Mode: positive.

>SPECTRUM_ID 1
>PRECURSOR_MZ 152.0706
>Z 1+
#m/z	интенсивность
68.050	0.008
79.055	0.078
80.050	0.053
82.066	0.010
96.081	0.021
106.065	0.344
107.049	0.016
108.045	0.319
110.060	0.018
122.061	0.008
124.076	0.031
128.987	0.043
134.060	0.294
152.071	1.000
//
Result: The ion is C8H10NO2+. RT 47 s.
Fragment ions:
79.055 C6H7+ (C2H3NO2 lost)
80.050 C5H6N+ (C3H4O2 lost)
96.081 C6H10N+ (C2O2 lost)
106.065 C7H8N+ (CH2O2 lost)
107.049 C7H7O+ (CH3NO lost)
108.045 C6H6NO+ (C2H4O lost)
110.060 C6H8NO+ (C2H2O lost)
124.076 C7H10NO+ (CO lost)
134.060 C8H8NO+ (H2O lost)
152.071 precursor

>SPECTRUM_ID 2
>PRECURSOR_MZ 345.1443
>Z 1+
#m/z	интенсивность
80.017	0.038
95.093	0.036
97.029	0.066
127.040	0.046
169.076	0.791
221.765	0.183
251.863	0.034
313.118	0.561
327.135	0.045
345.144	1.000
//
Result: Ion C18H21N2O5+, likely [M+H]+ of C18H20N2O5; structure open. RT 50 s.
Fragment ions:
97.029 C5H5O2+
127.040 C6H7O3+
169.076 C11H9N2+
313.118 C17H17N2O4+ (CH4O lost)
327.135 C18H19N2O4+ (H2O lost)
345.144 precursor

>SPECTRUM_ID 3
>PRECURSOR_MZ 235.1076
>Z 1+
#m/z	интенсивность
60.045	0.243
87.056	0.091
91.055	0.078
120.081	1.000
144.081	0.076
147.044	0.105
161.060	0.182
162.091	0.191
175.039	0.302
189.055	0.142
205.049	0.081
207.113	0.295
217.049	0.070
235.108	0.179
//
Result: Ion C12H15N2O3+, likely [M+H]+ of C12H14N2O3; structure open. Likely class: Carboxylic acids and derivatives. RT 48 s.
Structure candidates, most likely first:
CYCLO(-PHE-SER), O=C1NC(Cc2ccccc2)C(=O)NC1CO as [M+H]+ (44%)
Ser-phe, NC(CO)C(=O)NC(Cc1ccccc1)C(=O)O as [M+H-H2O]+ (7%)
other (49%)
Fragment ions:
60.045 C2H6NO+
87.056 C3H7N2O+
91.055 C7H7+
120.081 C8H10N+
144.081 C10H10N+ (C2H5NO3 lost)
147.044 C9H7O2+ (C3H8N2O lost)
161.060 C10H9O2+ (C2H6N2O lost)
162.091 C10H12NO+ (C2H3NO2 lost)
175.039 C10H7O3+ (C2H8N2 lost)
189.055 C11H9O3+ (CH6N2 lost)
207.113 C11H15N2O2+ (CO lost)
235.108 precursor

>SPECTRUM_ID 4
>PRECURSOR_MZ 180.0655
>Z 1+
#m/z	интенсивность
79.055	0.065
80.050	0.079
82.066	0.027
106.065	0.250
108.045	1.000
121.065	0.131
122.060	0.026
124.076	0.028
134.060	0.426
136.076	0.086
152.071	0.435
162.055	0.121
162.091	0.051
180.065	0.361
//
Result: The ion is C9H10NO3+. RT 49 s.
Structure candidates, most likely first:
2-[2-formyl-5-(hydroxymethyl)pyrrol-1-yl]propanoic acid, CC(C(=O)O)n1c(C=O)ccc1CO as [M+H-H2O]+ (in silico) (17%)
CC1C(=O)OCc2ccc(C=O)n21 as [M+H]+ (4%)
other (79%)
Fragment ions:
79.055 C6H7+
80.050 C5H6N+
106.065 C7H8N+ (C2H2O3 lost)
108.045 C6H6NO+ (C3H4O2 lost)
121.065 C8H9O+ (CHNO2 lost)
134.060 C8H8NO+ (CH2O2 lost)
136.076 C8H10NO+ (CO2 lost)
152.071 C8H10NO2+ (CO lost)
162.055 C9H8NO2+ (H2O lost)
180.065 precursor

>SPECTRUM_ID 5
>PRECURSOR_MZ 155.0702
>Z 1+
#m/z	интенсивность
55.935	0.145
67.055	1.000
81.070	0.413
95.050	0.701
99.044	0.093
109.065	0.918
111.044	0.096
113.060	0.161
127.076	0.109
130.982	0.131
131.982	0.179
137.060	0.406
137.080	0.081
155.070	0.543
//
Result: The ion is C8H11O3+. RT 48 s.
Fragment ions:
67.055 C5H7+ (C3H4O3 lost)
81.070 C6H9+ (C2H2O3 lost)
95.050 C6H7O+ (C2H4O2 lost)
99.044 C5H7O2+ (C3H4O lost)
109.065 C7H9O+ (CH2O2 lost)
111.044 C6H7O2+ (C2H4O lost)
113.060 C6H9O2+ (C2H2O lost)
127.076 C7H11O2+ (CO lost)
137.060 C8H9O2+ (H2O lost)
155.070 precursor

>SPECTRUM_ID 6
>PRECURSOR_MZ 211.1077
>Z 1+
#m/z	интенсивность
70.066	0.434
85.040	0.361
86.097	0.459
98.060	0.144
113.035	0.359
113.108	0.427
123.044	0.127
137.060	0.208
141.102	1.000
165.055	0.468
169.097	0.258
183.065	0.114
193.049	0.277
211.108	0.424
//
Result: The ion is C10H15N2O3+. Likely class: Carboxylic acids and derivatives. RT 47 s.
Fragment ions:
70.066 C4H8N+
85.040 C3H5N2O+
86.097 C5H12N+
98.060 C5H8NO+
113.035 C4H5N2O2+ (C6H10O lost)
113.108 C6H13N2+ (C4H2O3 lost)
123.044 C7H7O2+ (C3H8N2O lost)
137.060 C8H9O2+ (C2H6N2O lost)
141.102 C7H13N2O+ (C3H2O2 lost)
165.055 C9H9O3+ (CH6N2 lost)
169.097 C8H13N2O2+ (C2H2O lost)
211.108 precursor

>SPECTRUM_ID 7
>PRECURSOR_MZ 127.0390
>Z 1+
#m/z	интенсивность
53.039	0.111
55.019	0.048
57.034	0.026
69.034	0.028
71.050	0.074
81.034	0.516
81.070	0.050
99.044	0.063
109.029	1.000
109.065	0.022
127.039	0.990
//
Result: The ion is C6H7O3+. RT 47 s.
Fragment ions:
53.039 C4H5+ (C2H2O3 lost)
55.019 C3H3O+ (C3H4O2 lost)
71.050 C4H7O+ (C2O2 lost)
81.034 C5H5O+ (CH2O2 lost)
99.044 C5H7O2+ (CO lost)
109.029 C6H5O2+ (H2O lost)
127.039 precursor

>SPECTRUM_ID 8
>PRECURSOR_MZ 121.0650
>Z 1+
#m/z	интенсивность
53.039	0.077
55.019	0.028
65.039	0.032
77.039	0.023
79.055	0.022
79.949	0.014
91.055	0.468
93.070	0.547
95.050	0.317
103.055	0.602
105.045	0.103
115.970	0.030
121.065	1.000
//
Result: The ion is C8H9O+. RT 48 s.
Fragment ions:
53.039 C4H5+ (C4H4O lost)
55.019 C3H3O+ (C5H6 lost)
65.039 C5H5+ (C3H4O lost)
91.055 C7H7+ (CH2O lost)
93.070 C7H9+ (CO lost)
95.050 C6H7O+ (C2H2 lost)
103.055 C8H7+ (H2O lost)
121.065 precursor

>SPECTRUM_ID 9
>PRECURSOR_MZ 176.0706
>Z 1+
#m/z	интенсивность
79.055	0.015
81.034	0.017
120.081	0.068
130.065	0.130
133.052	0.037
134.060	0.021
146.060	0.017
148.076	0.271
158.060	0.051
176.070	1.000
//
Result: Ion C10H10NO2+, likely [M+H]+ of C10H9NO2; structure open. RT 46 s.
Fragment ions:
79.055 C6H7+ (C4H3NO2 lost)
81.034 C5H5O+ (C5H5NO lost)
120.081 C8H10N+ (C2O2 lost)
130.065 C9H8N+ (CH2O2 lost)
133.052 C8H7NO+•
134.060 C8H8NO+ (C2H2O lost)
146.060 C9H8NO+ (CH2O lost)
148.076 C9H10NO+ (CO lost)
158.060 C10H8NO+ (H2O lost)
176.070 precursor

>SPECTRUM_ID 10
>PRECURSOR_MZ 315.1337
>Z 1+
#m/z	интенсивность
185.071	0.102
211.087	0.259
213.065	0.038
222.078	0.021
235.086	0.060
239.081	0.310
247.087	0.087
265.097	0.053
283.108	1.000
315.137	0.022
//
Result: Ion C17H19N2O4+, likely [M+H]+ of C17H18N2O4; structure open. Likely class: Harmala alkaloids. RT 50 s.
Structure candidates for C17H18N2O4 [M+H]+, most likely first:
COC(CC(=O)c1nccc2c1[nH]c1ccccc12)C(O)CO (in silico) (18%)
other (82%)
Fragment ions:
185.071 C11H9N2O+
211.087 C13H11N2O+
239.081 C14H11N2O2+ (C3H8O2 lost)
247.087 C16H11N2O+ (CH8O3 lost)
283.108 C16H15N2O3+ (CH4O lost)
315.137 precursor

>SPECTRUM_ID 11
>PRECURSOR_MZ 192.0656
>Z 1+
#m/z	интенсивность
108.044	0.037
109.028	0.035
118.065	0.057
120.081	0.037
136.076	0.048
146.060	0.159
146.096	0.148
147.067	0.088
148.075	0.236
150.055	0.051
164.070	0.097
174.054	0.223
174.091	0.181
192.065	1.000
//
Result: Ion C10H10NO3+, likely [M+H]+ of C10H9NO3; structure open. RT 47 s.
Fragment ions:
108.044 C6H6NO+ (C4H4O2 lost)
109.028 C6H5O2+ (C4H5NO lost)
118.065 C8H8N+ (C2H2O3 lost)
120.081 C8H10N+ (C2O3 lost)
136.076 C8H10NO+ (C2O2 lost)
146.060 C9H8NO+ (CH2O2 lost)
148.075 C9H10NO+ (CO2 lost)
150.055 C8H8NO2+ (C2H2O lost)
164.070 C9H10NO2+ (CO lost)
192.065 precursor

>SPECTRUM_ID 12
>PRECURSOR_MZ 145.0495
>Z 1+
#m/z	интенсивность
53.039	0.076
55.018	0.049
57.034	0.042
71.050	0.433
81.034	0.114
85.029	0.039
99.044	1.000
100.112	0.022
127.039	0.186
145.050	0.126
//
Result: The ion is C6H9O4+. May be an in-source fragment. RT 49 s.
Fragment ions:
53.039 C4H5+ (C2H4O4 lost)
55.018 C3H3O+ (C3H6O3 lost)
57.034 C3H5O+ (C3H4O3 lost)
71.050 C4H7O+ (C2H2O3 lost)
81.034 C5H5O+ (CH2O2 + H2O lost)
99.044 C5H7O2+ (CH2O2 lost)
127.039 C6H7O3+ (H2O lost)
145.050 precursor

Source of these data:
Listed for the study as a whole: Botrytis cinerea, Bacillus subtilis
Mass spectrometer: Q Exactive HF
Preparation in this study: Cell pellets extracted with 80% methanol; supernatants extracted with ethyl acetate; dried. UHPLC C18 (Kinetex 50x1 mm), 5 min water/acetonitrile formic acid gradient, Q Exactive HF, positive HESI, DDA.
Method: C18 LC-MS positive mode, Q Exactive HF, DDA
Title: Botrytis-Bacillus - Interaction
